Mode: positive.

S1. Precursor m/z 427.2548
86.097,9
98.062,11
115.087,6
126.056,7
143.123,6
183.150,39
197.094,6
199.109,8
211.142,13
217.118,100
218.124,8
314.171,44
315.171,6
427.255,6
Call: Likely formula C20H34N4O6 ([M+H]+, ion C20H35N4O6+). Eluted at 97 s.
Assigned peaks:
- 86.097: C5H12N+
- 115.087: C5H11N2O+
- 183.150: C10H19N2O+
- 199.109: C9H15N2O3+
- 217.118: C9H17N2O4+
- 314.171: C14H24N3O5+
- 315.171: C18H23N2O3+
- 427.255: precursor
Chance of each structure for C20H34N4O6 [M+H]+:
- CC(C)CC(N)C(=O)N1CCCC1C(=O)N1CCCC1C(=O)NC(C(=O)O)C(C)O (in silico) 12%
- CCC(C)C(N)C(=O)N1CCCC1C(=O)N1CCCC1C(=O)NC(C(=O)O)C(C)O (in silico) 8%
- something else 80%

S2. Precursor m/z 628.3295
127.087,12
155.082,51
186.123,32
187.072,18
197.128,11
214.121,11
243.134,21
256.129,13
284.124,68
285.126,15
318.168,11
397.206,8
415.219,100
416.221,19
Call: Likely formula C27H45N7O10 ([M+H]+, ion C27H46N7O10+). Eluted at 113 s.
Assigned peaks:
- 127.087: C6H11N2O+
- 155.082: C7H11N2O2+
- 186.123: C8H16N3O2+
- 187.072: C7H11N2O4+
- 197.128: C10H17N2O2+
- 284.124: C12H18N3O5+
- 318.168: C14H20N7O2+
- 415.219: C18H31N4O7+
Chance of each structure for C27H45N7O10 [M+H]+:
- CCC(C)C(NC(=O)C(CCC(=O)O)NC(=O)CNC(=O)C1CCCN1C(=O)C(NC(=O)C(N)CC(N)=O)C(C)C)C(=O)O (in silico) 8%
- CC(C)CC(NC(=O)C(CCC(=O)O)NC(=O)CNC(=O)C1CCCN1C(=O)C(NC(=O)C(N)CC(N)=O)C(C)C)C(=O)O (in silico) 3%
- something else 89%

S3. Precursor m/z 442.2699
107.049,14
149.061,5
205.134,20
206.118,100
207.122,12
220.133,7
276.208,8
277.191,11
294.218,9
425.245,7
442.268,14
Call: Likely formula C25H35N3O4 ([M+H]+, ion C25H36N3O4+). Eluted at 118 s.
Assigned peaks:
- 107.049: C7H7O+
- 149.061: C9H9O2+
- 205.134: C12H17N2O+
- 206.118: C12H16NO2+
- 220.133: C13H18NO2+
- 277.191: C16H25N2O2+
- 294.218: C16H28N3O2+
- 425.245: C25H33N2O4+
- 442.268: precursor
Chance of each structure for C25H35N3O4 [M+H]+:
- NCCCCN(CCCNC(=O)CCc1ccc(O)cc1)C(=O)CCc1ccc(O)cc1 (in silico) 11%
- O=C(CCc1ccc(O)cc1)NCCCCNCCCNC(=O)CCc1ccc(O)cc1 (in silico) 5%
- something else 84%

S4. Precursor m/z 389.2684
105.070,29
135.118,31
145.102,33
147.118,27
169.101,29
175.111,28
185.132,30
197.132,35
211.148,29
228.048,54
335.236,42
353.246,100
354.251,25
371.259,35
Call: The ion is C24H37O4+. Likely class: Steroids and steroid derivatives. Eluted at 136 s.
Assigned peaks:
- 105.070: C8H9+
- 145.102: C11H13+
- 169.101: C13H13+
- 185.132: C14H17+
- 197.132: C15H17+
- 211.148: C16H19+
- 335.236: C24H31O+
- 353.246: C24H33O2+
- 371.259: C24H35O3+
Chance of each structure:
- 3,12-Diketocholanic acid, CC(CCC(=O)O)C1CCC2C3CCC4CC(=O)CCC4(C)C3CC(=O)C12C as [M+H]+ 9%
- 3,7-Diketocholanic acid, CC(CCC(=O)O)C1CCC2C3C(=O)CC4CC(=O)CCC4(C)C3CCC12C as [M+H]+ 5%
- 7-Ketodeoxycholic acid, CC(CCC(=O)O)C1CCC2C3C(=O)CC4CC(O)CCC4(C)C3CC(O)C12C as [M+H-H2O]+ 4%
- something else 82%

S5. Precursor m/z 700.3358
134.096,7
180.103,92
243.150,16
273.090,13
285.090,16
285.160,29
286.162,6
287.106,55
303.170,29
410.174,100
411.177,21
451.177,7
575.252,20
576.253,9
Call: Likely formula C35H49N5O8S ([M+H]+, ion C35H50N5O8S+). Eluted at 139 s.
Assigned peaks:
- 134.096: C9H12N+
- 180.103: C10H14NO2+
- 243.150: C15H19N2O+
- 303.170: C17H23N2O3+
- 410.174: C19H28N3O5S+
- 575.252: C28H39N4O7S+
Chance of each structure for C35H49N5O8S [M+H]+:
- CCC1=C(C)C(Cc2[nH]c(Cc3[nH]c(CC4NC(=O)C(C)=C4CC)c(C)c3CCC(=O)O)c(CCC(=O)NCCS(=O)(=O)O)c2C)NC1=O (in silico) 6%
- CCC1=C(C)C(Cc2[nH]c(Cc3[nH]c(CC4NC(=O)C(C)=C4CC)c(C)c3CCC(=O)NCCS(=O)(=O)O)c(CCC(=O)O)c2C)NC1=O (in silico) 5%
- something else 89%

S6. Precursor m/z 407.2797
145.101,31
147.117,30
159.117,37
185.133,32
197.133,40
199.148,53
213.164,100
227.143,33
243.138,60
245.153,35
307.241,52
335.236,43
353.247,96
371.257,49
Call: [M+H]+ of 3-alpha-7-beta-12-keto (C24H38O5); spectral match. CC(CCC(=O)O)C1CCC2C3C(O)CC4CC(O)CCC4(C)C3CC(=O)C12C. Eluted at 151 s.
Assigned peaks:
- 145.101: C11H13+
- 147.117: C11H15+
- 159.117: C12H15+
- 185.133: C14H17+
- 197.133: C15H17+
- 199.148: C15H19+
- 213.164: C16H21+
- 245.153: C16H21O2+
- 307.241: C23H31+
- 335.236: C24H31O+
- 353.247: C24H33O2+
- 371.257: C24H35O3+

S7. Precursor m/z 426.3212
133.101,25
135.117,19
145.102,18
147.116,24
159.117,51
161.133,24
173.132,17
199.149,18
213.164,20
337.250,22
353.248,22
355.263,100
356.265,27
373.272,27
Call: Tentative: cholic acid (C24H40O5, [M+NH4]+), CC(CCC(=O)O)C1CCC2C3C(O)CC4CC(O)CCC4(C)C3CC(O)C12C, or a close isomer. Eluted at 153 s.
Assigned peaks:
- 133.101: C10H13+
- 135.117: C10H15+
- 145.102: C11H13+
- 147.116: C11H15+
- 159.117: C12H15+
- 161.133: C12H17+
- 173.132: C13H17+
- 199.149: C15H19+
- 213.164: C16H21+
- 355.263: C24H35O2+

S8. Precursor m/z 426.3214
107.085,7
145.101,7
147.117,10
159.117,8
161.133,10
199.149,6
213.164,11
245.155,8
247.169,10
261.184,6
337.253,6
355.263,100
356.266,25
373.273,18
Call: Level 3: C24H40O5 | [M+NH4]+ | cholic acid or isomer | CC(CCC(=O)O)C1CCC2C3C(O)CC4CC(O)CCC4(C)C3CC(O)C12C. Eluted at 158 s.
Assigned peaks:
- 107.085: C8H11+
- 145.101: C11H13+
- 147.117: C11H15+
- 159.117: C12H15+
- 161.133: C12H17+
- 199.149: C15H19+
- 213.164: C16H21+
- 337.253: C24H33O+
- 355.263: C24H35O2+
- 373.273: C24H37O3+

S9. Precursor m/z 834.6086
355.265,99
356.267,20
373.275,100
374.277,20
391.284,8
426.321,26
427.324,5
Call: The ion is C48H84NO10+. Eluted at 159 s.
Assigned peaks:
- 355.265: C24H35O2+
- 373.275: C24H37O3+
- 391.284: C24H39O4+
- 426.321: C24H44NO5+

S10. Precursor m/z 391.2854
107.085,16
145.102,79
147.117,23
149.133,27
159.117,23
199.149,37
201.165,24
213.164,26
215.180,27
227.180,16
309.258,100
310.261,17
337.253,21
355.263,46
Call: C24H38O4, seen as [M+H]+. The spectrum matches 12-Ketolithocholic acid, CC(CCC(=O)O)C1CCC2C3CCC4CC(O)CCC4(C)C3CC(=O)C12C (MSI level 2). Eluted at 180 s.
Assigned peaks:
- 107.085: C8H11+
- 145.102: C11H13+
- 147.117: C11H15+
- 149.133: C11H17+
- 159.117: C12H15+
- 199.149: C15H19+
- 201.165: C15H21+
- 213.164: C16H21+
- 215.180: C16H23+
- 227.180: C17H23+
- 309.258: C23H33+
- 337.253: C24H33O+
- 355.263: C24H35O2+

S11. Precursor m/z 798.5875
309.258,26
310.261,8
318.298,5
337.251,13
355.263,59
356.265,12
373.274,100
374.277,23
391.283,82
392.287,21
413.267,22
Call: The ion is C48H80NO8+. This ion alone may not settle the call. Eluted at 180 s.
Assigned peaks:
- 309.258: C23H33+
- 337.251: C24H33O+
- 355.263: C24H35O2+
- 373.274: C24H37O3+
- 391.283: C24H39O4+
- 413.267: C26H37O4+

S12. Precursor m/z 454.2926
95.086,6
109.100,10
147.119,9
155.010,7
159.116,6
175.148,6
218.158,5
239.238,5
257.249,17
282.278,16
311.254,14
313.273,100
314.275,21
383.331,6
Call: lysophosphatidylethanolamine; LPE 16:0; C21H44NO7P; [M+H]+. Eluted at 207 s.
Assigned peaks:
- 95.086: C7H11+
- 155.010: C3H8O5P+
- 159.116: C12H15+
- 175.148: C13H19+
- 239.238: C16H31O+
- 313.273: C19H37O3+

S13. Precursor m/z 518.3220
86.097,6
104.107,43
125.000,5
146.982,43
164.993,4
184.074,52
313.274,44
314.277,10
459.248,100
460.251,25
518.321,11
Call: Tentative: LPC 16:0 (C24H50NO7P, [M+Na]+). Eluted at 212 s.
Assigned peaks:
- 86.097: C5H12N+
- 104.107: C5H14NO+
- 146.982: C2H5NaO4P+
- 313.274: C19H37O3+
- 459.248: C21H41NaO7P+
- 518.321: precursor

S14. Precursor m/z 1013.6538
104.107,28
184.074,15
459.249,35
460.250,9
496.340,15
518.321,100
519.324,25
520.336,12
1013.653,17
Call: The ion is C48H100N2NaO14P2+. Likely class: Glycerophospholipids. Eluted at 212 s.
Assigned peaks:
- 104.107: C5H14NO+

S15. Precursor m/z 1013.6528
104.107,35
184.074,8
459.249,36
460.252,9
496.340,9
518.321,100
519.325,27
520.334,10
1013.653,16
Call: The ion is C48H100N2NaO14P2+. Eluted at 214 s.
Assigned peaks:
- 104.107: C5H14NO+

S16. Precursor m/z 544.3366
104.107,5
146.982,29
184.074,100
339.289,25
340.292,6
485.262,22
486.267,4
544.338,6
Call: The ion is C26H52NNaO7P+. Likely class: Glycerophospholipids. Eluted at 221 s.
Assigned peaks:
- 104.107: C5H14NO+
- 146.982: C2H5NaO4P+
- 485.262: C23H43NaO7P+
- 544.338: precursor

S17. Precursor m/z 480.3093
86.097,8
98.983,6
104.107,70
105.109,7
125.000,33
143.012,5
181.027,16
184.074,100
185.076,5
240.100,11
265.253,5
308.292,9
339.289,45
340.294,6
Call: The ion is C23H47NO7P+. Eluted at 226 s.
Assigned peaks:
- 86.097: C5H12N+
- 104.107: C5H14NO+
- 125.000: C2H6O4P+
- 181.027: C5H10O5P+
- 184.074: C5H15NO4P+
- 240.100: C8H19NO5P+
- 265.253: C18H33O+
- 339.289: C21H39O3+

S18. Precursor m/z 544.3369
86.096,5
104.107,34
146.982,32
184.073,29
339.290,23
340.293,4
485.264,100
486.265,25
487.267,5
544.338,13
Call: The ion is C26H52NNaO7P+. Eluted at 233 s.
Assigned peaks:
- 86.096: C5H12N+
- 104.107: C5H14NO+
- 146.982: C2H5NaO4P+
- 339.290: C21H39O3+
- 485.264: C23H43NaO7P+
- 544.338: precursor

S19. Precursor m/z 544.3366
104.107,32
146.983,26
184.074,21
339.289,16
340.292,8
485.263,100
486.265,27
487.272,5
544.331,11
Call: Likely formula C26H52NO7P ([M+Na]+, ion C26H52NNaO7P+). Eluted at 234 s.
Assigned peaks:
- 104.107: C5H14NO+
- 146.983: C2H5NaO4P+
- 485.263: C23H43NaO7P+

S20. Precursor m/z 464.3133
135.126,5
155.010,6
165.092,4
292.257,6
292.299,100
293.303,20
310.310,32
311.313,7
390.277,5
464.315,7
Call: Likely formula C23H46NO6P ([M+H]+, ion C23H47NO6P+). Eluted at 235 s.
Assigned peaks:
- 155.010: C3H8O5P+
- 292.299: C20H38N+
- 310.310: C20H40NO+
- 390.277: C20H41NO4P+
- 464.315: precursor
Chance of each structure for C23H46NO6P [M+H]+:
- CCCCCC=CCC=CCCCCCCCCNCCOP(=O)(O)OCC(O)CO (in silico) 14%
- something else 86%

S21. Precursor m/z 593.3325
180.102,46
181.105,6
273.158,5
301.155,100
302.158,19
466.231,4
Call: Likely formula C33H44N4O6 ([M+H]+, ion C33H45N4O6+). Eluted at 245 s.
Assigned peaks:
- 180.102: C10H14NO2+
- 301.155: C17H21N2O3+
Chance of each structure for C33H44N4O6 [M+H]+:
- Urobilinogen, CCC1=C(C)C(Cc2[nH]c(Cc3[nH]c(CC4NC(=O)C(C)=C4CC)c(C)c3CCC(=O)O)c(CCC(=O)O)c2C)NC1=O 45%
- something else 55%

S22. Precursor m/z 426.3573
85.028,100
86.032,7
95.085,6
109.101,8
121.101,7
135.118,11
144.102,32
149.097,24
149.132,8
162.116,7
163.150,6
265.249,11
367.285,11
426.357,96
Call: Level 3: CAR 18:1 | C25H47NO4 | [M+H]+. Eluted at 251 s.
Assigned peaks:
- 85.028: C4H5O2+
- 95.085: C7H11+
- 109.101: C8H13+
- 121.101: C9H13+
- 135.118: C10H15+
- 144.102: C7H14NO2+
- 149.097: C10H13O+
- 149.132: C11H17+
- 367.285: C22H39O4+
- 426.357: precursor

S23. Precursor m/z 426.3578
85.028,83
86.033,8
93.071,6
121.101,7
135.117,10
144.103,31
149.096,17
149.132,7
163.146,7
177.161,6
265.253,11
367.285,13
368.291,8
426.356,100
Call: CAR 18:1, C25H47NO4, [M+H]+; acylcarnitine by its class-specific fragments. Eluted at 253 s.
Assigned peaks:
- 85.028: C4H5O2+
- 93.071: C7H9+
- 121.101: C9H13+
- 135.117: C10H15+
- 144.103: C7H14NO2+
- 149.096: C10H13O+
- 149.132: C11H17+
- 265.253: C18H33O+
- 367.285: C22H39O4+
- 426.356: precursor

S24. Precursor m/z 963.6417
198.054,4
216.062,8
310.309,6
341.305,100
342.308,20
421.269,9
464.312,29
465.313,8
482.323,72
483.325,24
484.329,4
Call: The ion is C46H97N2O14P2+. Likely class: Glycerophospholipids. Eluted at 255 s.
Assigned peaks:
- 198.054: C5H13NO5P+
- 216.062: C5H15NO6P+
- 341.305: C21H41O3+
- 421.269: C23H37N2O5+
- 464.312: C23H47NO6P+
- 482.323: C23H49NO7P+

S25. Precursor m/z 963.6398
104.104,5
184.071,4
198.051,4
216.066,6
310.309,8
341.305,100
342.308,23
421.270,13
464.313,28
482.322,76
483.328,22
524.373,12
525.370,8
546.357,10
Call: The ion is C46H97N2O14P2+. Eluted at 256 s.
Assigned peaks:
- 216.066: C12H10NO3+
- 310.309: C20H40NO+
- 341.305: C21H41O3+
- 464.313: C23H47NO6P+

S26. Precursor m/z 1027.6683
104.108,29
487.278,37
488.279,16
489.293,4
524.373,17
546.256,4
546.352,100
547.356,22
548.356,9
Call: Not annotated. Eluted at 257 s.

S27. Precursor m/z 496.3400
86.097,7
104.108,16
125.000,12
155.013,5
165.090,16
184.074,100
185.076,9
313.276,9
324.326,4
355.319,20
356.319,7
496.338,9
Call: The ion is C24H51NO7P+. Eluted at 279 s.
Assigned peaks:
- 86.097: C5H12N+
- 125.000: C2H6O4P+
- 184.074: C5H15NO4P+
- 324.326: C21H42NO+
- 496.338: precursor

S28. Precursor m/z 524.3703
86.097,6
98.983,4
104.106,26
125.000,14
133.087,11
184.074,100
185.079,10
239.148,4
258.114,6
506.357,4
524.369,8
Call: Level 3: LPC 18:0 | C26H54NO7P | [M+H]+. Eluted at 293 s.
Assigned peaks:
- 86.097: C5H12N+
- 98.983: H4O4P+
- 104.106: C5H14NO+
- 125.000: C2H6O4P+
- 184.074: C5H15NO4P+

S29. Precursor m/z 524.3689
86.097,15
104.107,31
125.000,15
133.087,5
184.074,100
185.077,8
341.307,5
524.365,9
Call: [M+H]+ of LPC 18:0, C26H54NO7P (rule-based lipid annotation). Eluted at 295 s.
Assigned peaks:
- 86.097: C5H12N+
- 104.107: C5H14NO+
- 125.000: C2H6O4P+
- 184.074: C5H15NO4P+
- 341.307: C21H41O3+

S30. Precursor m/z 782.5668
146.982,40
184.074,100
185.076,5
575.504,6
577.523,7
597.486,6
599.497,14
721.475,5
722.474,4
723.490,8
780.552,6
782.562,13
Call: The ion is C42H82NNaO8P+. Eluted at 310 s.
Assigned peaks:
- 146.982: C2H5NaO4P+
- 723.490: C39H73NaO8P+
- 782.562: precursor

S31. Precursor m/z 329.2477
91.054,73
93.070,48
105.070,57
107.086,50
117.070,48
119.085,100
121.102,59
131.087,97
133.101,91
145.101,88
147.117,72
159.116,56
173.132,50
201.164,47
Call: The ion is C22H33O2+. Eluted at 323 s.
Assigned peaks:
- 91.054: C7H7+
- 93.070: C7H9+
- 105.070: C8H9+
- 107.086: C8H11+
- 117.070: C9H9+
- 119.085: C9H11+
- 121.102: C9H13+
- 133.101: C10H13+
- 145.101: C11H13+
- 147.117: C11H15+
- 159.116: C12H15+
- 173.132: C13H17+
- 201.164: C15H21+

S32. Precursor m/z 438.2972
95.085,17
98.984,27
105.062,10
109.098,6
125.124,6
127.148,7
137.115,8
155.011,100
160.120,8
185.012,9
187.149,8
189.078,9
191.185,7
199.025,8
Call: The ion is C21H45NO6P+. Eluted at 348 s.
Assigned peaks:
- 95.085: C7H11+
- 98.984: H4O4P+
- 127.148: C9H19+
- 155.011: C3H8O5P+
- 187.149: C14H19+

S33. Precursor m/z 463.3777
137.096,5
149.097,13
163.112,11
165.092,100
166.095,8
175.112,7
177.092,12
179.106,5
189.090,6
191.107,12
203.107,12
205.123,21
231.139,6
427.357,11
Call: Likely formula C29H50O4 ([M+H]+, ion C29H51O4+). Eluted at 352 s.
Assigned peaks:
- 137.096: C9H13O+
- 149.097: C10H13O+
- 163.112: C11H15O+
- 165.092: C10H13O2+
- 175.112: C12H15O+
- 177.092: C11H13O2+
- 179.106: C11H15O2+
- 191.107: C12H15O2+
- 203.107: C13H15O2+
- 205.123: C13H17O2+
- 427.357: C29H47O2+
Chance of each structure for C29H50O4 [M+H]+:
- Cc1c(C)c2c(c(C)c1O)CCC(C)(CCCC(C)CCCC(C)(O)CCCC(C)(C)O)O2 22%
- Cc1c(C)c2c(c(C)c1O)CCC(C)(CCCC(C)CC(O)CC(C)CCCC(C)(C)O)O2 5%
- CC1=C(C)C(=O)C(CCC(C)(O)CCCC(C)CCCC(C)CCCC(C)CO)=C(C)C1=O 4%
- something else 69%

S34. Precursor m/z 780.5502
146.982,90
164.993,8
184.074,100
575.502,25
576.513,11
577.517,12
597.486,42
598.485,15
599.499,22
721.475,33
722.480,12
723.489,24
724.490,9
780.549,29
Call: The ion is C42H80NNaO8P+. Eluted at 353 s.
Assigned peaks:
- 146.982: C2H5NaO4P+
- 164.993: C2H7NaO5P+
- 721.475: C39H71NaO8P+
- 780.549: precursor

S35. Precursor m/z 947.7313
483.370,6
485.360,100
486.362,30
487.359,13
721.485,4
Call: Likely formula C29H50O4 ([2M+Na]+, ion C58H100NaO8+). This ion alone may not settle the call. Eluted at 353 s.
Assigned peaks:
- 483.370: C28H51O6+

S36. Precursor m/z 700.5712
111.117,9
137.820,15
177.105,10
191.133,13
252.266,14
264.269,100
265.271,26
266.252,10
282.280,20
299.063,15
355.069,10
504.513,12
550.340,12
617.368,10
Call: Head-group and chain ions give hexosylceramide: HexCer 18:1;O2/16:0, C40H77NO8, [M+H]+. Eluted at 449 s.
Assigned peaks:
- 111.117: C8H15+
- 264.269: C18H34N+
- 282.280: C18H36NO+
- 504.513: C34H66NO+

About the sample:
Organism: Mus musculus
MS platform: impact
Genotype: ApoE knockout
Material: feces
Project: ApoE-Knockout Mice Hypoxia Antibiotics
Tags: Fecal, Mouse, Hypoxia
Accession: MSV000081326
